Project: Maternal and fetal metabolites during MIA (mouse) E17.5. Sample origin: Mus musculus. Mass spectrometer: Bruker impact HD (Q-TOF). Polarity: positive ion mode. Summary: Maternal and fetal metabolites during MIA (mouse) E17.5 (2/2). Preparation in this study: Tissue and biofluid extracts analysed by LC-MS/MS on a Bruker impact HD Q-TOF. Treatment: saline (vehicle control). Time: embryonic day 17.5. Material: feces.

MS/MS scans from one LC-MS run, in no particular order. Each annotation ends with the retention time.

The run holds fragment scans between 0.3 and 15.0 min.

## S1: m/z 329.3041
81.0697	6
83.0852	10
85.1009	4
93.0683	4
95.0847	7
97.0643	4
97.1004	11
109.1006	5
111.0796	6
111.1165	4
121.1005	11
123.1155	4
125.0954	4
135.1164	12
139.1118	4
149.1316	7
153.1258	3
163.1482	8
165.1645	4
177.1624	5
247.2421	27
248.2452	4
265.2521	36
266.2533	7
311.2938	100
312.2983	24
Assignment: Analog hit: Methyl 12-hydroxyoctadecanoate | CCCCCCC(O)CCCCCCCCCCC(=O)OC | [M+H]+ | delta +14.0157 | +CH2. So [M+H]+ of C20H40O3. Suggests one more CH2 (methylated form or homolog). Treat the relationship as a lead only. RT = 10.1 min.
Assigned peaks: 311.2938 C20H39O2+ | 265.2521 C18H33O+ | 247.2421 C18H31+ | 177.1624 C13H21+ | 163.1482 C12H19+ | 149.1316 C11H17+ | 139.1118 C9H15O+ | 135.1164 C10H15+ | 125.0954 C8H13O+ | 123.1155 C9H15+ | 121.1005 C9H13+ | 111.1165 C8H15+ | 111.0796 C7H11O+ | 109.1006 C8H13+ | 97.1004 C7H13+ | 97.0643 C6H9O+ | 95.0847 C7H11+ | 85.1009 C6H13+ | 83.0852 C6H11+ | 81.0697 C6H9+

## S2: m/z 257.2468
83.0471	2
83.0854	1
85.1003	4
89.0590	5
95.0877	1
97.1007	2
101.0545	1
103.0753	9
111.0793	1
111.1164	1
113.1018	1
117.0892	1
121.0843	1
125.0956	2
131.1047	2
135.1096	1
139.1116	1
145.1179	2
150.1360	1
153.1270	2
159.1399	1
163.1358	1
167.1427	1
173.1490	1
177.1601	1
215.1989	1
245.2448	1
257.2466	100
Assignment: Composition C16H33O2+; not identified further. May be an in-source fragment. Estimated probability 1.00. RT = 10.0 min.
Assigned peaks: 257.2466 precursor | 215.1989 C13H27O2+ | 139.1116 C9H15O+ | 125.0956 C8H13O+ | 111.1164 C8H15+ | 111.0793 C7H11O+ | 103.0753 C5H11O2+ | 97.1007 C7H13+ | 85.1003 C6H13+ | 83.0854 C6H11+

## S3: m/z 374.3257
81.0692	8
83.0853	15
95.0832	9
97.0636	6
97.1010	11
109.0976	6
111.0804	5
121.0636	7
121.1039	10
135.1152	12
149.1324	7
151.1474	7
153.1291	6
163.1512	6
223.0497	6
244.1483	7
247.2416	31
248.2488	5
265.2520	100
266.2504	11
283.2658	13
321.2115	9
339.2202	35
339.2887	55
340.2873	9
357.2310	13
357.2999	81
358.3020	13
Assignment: Lipid MG 18:1 (C21H40O4, [M+NH4]+); chains and positions are not fixed. Estimated probability 0.91. RT = 9.6 min.
Assigned peaks: 357.2999 C21H41O4+ | 339.2887 C21H39O3+ | 265.2520 C18H33O+ | 247.2416 C18H31+ | 151.1474 C11H19+ | 149.1324 C11H17+ | 121.0636 C8H9O+ | 111.0804 C7H11O+ | 97.1010 C7H13+ | 97.0636 C6H9O+ | 83.0853 C6H11+ | 81.0692 C6H9+

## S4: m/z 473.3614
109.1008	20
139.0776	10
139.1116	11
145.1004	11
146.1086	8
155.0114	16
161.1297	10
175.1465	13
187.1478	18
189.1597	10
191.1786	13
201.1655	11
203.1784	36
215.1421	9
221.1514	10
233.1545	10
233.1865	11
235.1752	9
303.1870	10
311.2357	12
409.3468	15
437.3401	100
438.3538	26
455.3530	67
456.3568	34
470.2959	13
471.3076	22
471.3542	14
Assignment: Composition C30H49O4+; not identified further. Likely class: Prenol lipids. Estimated probability 1.00. RT = 8.0 min.
Assigned peaks: 456.3568 C30H48O3+• | 437.3401 C30H45O2+ | 409.3468 C29H45O+ | 311.2357 C22H31O+ | 215.1421 C15H19O+ | 203.1784 C15H23+ | 191.1786 C14H23+ | 187.1478 C14H19+ | 175.1465 C13H19+ | 145.1004 C11H13+ | 139.1116 C9H15O+ | 109.1008 C8H13+
Possible structures for C30H48O4 [M+H]+ (probability): Echinocystic acid, CC1(C)CCC2(C(=O)O)C(O)CC3(C)C(=CCC4C5(C)CCC(O)C(C)(C)C5CCC43C)C2C1 (0.25) | Triptotriterpenic acid A, CC1(C(=O)O)CC(O)C2(C)CCC3(C)C(=CCC4C5(C)CCC(O)C(C)(C)C5CCC43C)C2C1 (0.09) | Hederagenin, CC1(C)CCC2(C(=O)O)CCC3(C)C(=CCC4C5(C)CCC(O)C(C)(CO)C5CCC43C)C2C1 (0.03) | Triptotriterpenic acid C, CC1C(C(=O)O)CC(O)C2(C)CCC3(C)C(=CCC4C5(C)CCC(O)C(C)(C)C5CCC43C)C12 (0.03) | something else (0.60)

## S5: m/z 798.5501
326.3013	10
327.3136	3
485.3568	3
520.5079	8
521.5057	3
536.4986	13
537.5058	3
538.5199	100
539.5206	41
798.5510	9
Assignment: Ion C40H81NO12P+, likely [M+H]+ of C40H80NO12P; structure open. Likely class: Sphingolipids. Estimated probability 0.93. RT = 9.8 min.
Assigned peaks: 798.5510 precursor | 538.5199 C34H68NO3+ | 520.5079 C34H66NO2+

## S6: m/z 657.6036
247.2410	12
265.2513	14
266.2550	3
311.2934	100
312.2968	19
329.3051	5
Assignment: Composition C40H81O6+; not identified further. Likely class: Fatty Acyls. Estimated probability 0.99. RT = 10.1 min.
Assigned peaks: 329.3051 C20H41O3+ | 311.2934 C20H39O2+ | 265.2513 C18H33O+ | 247.2410 C18H31+

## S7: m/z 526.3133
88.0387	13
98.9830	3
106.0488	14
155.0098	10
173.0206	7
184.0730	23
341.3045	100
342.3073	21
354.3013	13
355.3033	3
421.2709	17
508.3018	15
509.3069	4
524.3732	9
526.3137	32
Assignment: Lipid LPS 18:0 (C24H48NO9P, [M+H]+); chains and positions are not fixed. Estimated probability 0.91. RT = 8.1 min.
Assigned peaks: 526.3137 precursor | 508.3018 C24H47NO8P+ | 421.2709 C21H42O6P+ | 341.3045 C21H41O3+ | 184.0730 C5H15NO4P+ | 173.0206 C3H10O6P+ | 155.0098 C3H8O5P+ | 106.0488 C3H8NO3+ | 88.0387 C3H6NO2+

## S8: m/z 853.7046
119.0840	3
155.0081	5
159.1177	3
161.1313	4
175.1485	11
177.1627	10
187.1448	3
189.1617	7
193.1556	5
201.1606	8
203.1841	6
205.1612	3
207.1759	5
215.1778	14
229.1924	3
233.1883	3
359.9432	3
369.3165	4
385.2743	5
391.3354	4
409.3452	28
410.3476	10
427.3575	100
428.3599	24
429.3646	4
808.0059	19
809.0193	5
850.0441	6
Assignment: Composition C58H93O4+; not identified further. Estimated probability 0.93. RT = 9.7 min.
Assigned peaks: 427.3575 C29H47O2+ | 409.3452 C29H45O+ | 391.3354 C29H43+ | 215.1778 C16H23+ | 177.1627 C13H21+ | 161.1313 C12H17+

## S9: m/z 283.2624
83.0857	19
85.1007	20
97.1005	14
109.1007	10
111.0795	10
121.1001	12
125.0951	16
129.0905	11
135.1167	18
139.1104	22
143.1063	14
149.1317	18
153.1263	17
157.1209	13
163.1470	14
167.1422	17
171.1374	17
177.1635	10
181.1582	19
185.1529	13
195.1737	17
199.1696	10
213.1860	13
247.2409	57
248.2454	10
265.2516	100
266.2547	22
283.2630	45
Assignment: Composition C18H35O2+; not identified further. Estimated probability 1.00. RT = 8.2 min.
Assigned peaks: 283.2630 precursor | 265.2516 C18H33O+ | 247.2409 C18H31+ | 195.1737 C13H23O+ | 185.1529 C11H21O2+ | 181.1582 C12H21O+ | 171.1374 C10H19O2+ | 167.1422 C11H19O+ | 157.1209 C9H17O2+ | 153.1263 C10H17O+ | 149.1317 C11H17+ | 143.1063 C8H15O2+ | 139.1104 C9H15O+ | 135.1167 C10H15+ | 129.0905 C7H13O2+ | 125.0951 C8H13O+ | 121.1001 C9H13+ | 111.0795 C7H11O+ | 109.1007 C8H13+ | 97.1005 C7H13+ | 85.1007 C6H13+ | 83.0857 C6H11+

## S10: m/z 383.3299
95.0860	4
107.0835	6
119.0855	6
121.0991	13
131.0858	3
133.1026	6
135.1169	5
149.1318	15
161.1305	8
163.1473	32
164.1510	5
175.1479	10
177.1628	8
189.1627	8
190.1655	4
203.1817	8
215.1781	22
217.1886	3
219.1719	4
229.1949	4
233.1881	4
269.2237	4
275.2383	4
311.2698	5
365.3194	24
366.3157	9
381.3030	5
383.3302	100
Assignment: Composition C27H43O+; not identified further. Estimated probability 1.00. RT = 8.3 min.
Assigned peaks: 383.3302 precursor | 365.3194 C27H41+ | 233.1881 C16H25O+ | 229.1949 C17H25+ | 215.1781 C16H23+ | 189.1627 C14H21+ | 177.1628 C13H21+ | 175.1479 C13H19+ | 163.1473 C12H19+ | 149.1318 C11H17+ | 135.1169 C10H15+ | 131.0858 C10H11+ | 119.0855 C9H11+ | 95.0860 C7H11+

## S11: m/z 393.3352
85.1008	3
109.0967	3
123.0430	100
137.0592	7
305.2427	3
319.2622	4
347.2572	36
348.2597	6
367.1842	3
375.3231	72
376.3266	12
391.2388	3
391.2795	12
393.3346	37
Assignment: Ion C25H45O3+, likely [M+H]+ of C25H44O3; structure open. Estimated probability 0.90. RT = 9.4 min.
Assigned peaks: 393.3346 precursor | 375.3231 C25H43O2+ | 319.2622 C21H35O2+ | 137.0592 C8H9O2+ | 123.0430 C7H7O2+

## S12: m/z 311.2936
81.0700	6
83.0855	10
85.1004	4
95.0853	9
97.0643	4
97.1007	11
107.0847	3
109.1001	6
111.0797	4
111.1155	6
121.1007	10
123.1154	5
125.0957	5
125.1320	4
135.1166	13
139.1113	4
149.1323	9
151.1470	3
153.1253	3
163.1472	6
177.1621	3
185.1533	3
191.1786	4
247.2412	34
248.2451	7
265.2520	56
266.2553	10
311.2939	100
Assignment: Ion C20H39O2+, likely [M+H]+ of C20H38O2; structure open. Likely class: Fatty Acyls. Estimated probability 0.98. RT = 10.1 min.
Assigned peaks: 311.2939 precursor | 265.2520 C18H33O+ | 247.2412 C18H31+ | 185.1533 C11H21O2+ | 163.1472 C12H19+ | 151.1470 C11H19+ | 149.1323 C11H17+ | 139.1113 C9H15O+ | 135.1166 C10H15+ | 125.1320 C9H17+ | 125.0957 C8H13O+ | 123.1154 C9H15+ | 121.1007 C9H13+ | 111.1155 C8H15+ | 111.0797 C7H11O+ | 109.1001 C8H13+ | 107.0847 C8H11+ | 97.1007 C7H13+ | 97.0643 C6H9O+ | 95.0853 C7H11+ | 85.1004 C6H13+ | 83.0855 C6H11+ | 81.0700 C6H9+

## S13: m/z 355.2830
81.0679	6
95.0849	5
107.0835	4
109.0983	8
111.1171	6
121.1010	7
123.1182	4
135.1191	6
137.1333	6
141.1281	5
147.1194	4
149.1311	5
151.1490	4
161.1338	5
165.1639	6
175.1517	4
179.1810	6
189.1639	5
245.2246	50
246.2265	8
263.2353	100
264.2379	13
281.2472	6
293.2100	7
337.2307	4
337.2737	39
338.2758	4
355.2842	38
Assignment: C21H38O4, [M+H]+: MG 18:2 or an isomer (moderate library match). Class: monoacylglycerol. RT = 8.7 min.
Assigned peaks: 355.2842 precursor | 337.2737 C21H37O3+ | 281.2472 C18H33O2+ | 263.2353 C18H31O+ | 245.2246 C18H29+ | 189.1639 C14H21+ | 165.1639 C12H21+ | 149.1311 C11H17+ | 121.1010 C9H13+ | 111.1171 C8H15+ | 95.0849 C7H11+

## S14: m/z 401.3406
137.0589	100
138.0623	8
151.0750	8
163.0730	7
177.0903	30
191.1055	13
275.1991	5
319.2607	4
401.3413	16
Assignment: Composition C27H45O2+; not identified further. Likely class: Prenol lipids. Estimated probability 0.99. RT = 10.0 min.
Assigned peaks: 401.3413 precursor | 319.2607 C21H35O2+ | 275.1991 C18H27O2+ | 191.1055 C12H15O2+ | 177.0903 C11H13O2+ | 151.0750 C9H11O2+ | 137.0589 C8H9O2+
Possible structures for C27H44O2 [M+H]+ (probability): CC(=CCCC1(C)CCc2cc(O)cc(C)c2O1)CCCC(C)CCCC(C)C (0.30) | something else (0.70)

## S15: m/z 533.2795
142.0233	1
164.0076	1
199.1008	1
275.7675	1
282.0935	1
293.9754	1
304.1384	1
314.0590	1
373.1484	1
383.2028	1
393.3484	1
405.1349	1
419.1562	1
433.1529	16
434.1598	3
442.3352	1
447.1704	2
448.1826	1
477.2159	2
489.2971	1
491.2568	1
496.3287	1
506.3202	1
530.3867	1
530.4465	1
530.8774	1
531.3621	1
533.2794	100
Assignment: Ion C35H37N2O3+, likely [M+H]+ of C35H36N2O3; structure open. Likely class: Benzopyrans. Estimated probability 0.99. RT = 9.0 min.
Assigned peaks: 533.2794 precursor | 491.2568 C34H35O3+ | 477.2159 C31H29N2O3+ | 447.1704 C29H23N2O3+ | 434.1598 C28H22N2O3+• | 433.1529 C28H21N2O3+
Possible structures for C35H36N2O3 [M+H]+ (probability): 2-Anilino-3-methyl-6-(dibutylamino)fluoran, CCCCN(CCCC)c1ccc2c(c1)Oc1cc(C)c(Nc3ccccc3)cc1C21OC(=O)c2ccccc21 (0.30) | CCCCCCN(CC)c1ccc2c(c1)Oc1cc(C)c(Nc3ccccc3)cc1C21OC(=O)c2ccccc21 (0.10) | something else (0.60)

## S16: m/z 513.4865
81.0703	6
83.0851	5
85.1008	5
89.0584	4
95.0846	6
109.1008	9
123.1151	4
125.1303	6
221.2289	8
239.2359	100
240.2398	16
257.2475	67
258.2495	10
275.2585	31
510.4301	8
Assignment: Composition C32H65O4+; not identified further. Likely class: Fatty Acyls. Estimated probability 1.00. RT = 10.0 min.
Assigned peaks: 257.2475 C16H33O2+ | 239.2359 C16H31O+ | 109.1008 C8H13+ | 95.0846 C7H11+ | 85.1008 C6H13+ | 83.0851 C6H11+ | 81.0703 C6H9+

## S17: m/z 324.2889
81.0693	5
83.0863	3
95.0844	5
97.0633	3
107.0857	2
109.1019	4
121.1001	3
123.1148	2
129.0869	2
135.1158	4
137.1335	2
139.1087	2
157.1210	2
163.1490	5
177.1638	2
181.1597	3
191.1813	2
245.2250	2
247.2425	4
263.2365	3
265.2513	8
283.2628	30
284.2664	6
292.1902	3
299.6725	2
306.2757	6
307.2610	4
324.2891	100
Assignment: Composition C20H38NO2+; not identified further. Estimated probability 0.98. RT = 8.2 min.
Assigned peaks: 324.2891 precursor | 307.2610 C20H35O2+ | 283.2628 C18H35O2+ | 265.2513 C18H33O+ | 263.2365 C18H31O+ | 245.2250 C18H29+ | 177.1638 C13H21+ | 157.1210 C9H17O2+ | 135.1158 C10H15+ | 121.1001 C9H13+ | 107.0857 C8H11+ | 95.0844 C7H11+ | 81.0693 C6H9+

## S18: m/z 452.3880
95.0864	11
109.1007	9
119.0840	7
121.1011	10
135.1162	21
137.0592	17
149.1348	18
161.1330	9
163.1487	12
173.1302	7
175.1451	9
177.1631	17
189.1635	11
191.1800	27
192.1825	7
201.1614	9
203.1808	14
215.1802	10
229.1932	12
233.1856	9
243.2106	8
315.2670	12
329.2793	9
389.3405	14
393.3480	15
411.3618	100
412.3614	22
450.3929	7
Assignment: Composition C31H50NO+; not identified further. This ion alone may not settle the call. Estimated probability 0.95. RT = 9.5 min.
Assigned peaks: 411.3618 C29H47O+ | 315.2670 C22H35O+ | 243.2106 C18H27+ | 229.1932 C17H25+ | 189.1635 C14H21+ | 177.1631 C13H21+ | 135.1162 C10H15+ | 121.1011 C9H13+ | 109.1007 C8H13+

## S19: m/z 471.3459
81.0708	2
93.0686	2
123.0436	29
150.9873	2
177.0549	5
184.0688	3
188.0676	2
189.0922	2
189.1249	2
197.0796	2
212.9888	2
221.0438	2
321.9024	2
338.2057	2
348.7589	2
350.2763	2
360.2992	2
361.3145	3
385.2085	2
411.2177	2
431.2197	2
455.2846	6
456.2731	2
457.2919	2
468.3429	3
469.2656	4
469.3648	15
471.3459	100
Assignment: Composition C30H47O4+; not identified further. Estimated probability 0.98. RT = 9.3 min.
Assigned peaks: 471.3459 precursor | 197.0796 C10H13O4+ | 177.0549 C10H9O3+ | 123.0436 C7H7O2+ | 93.0686 C7H9+
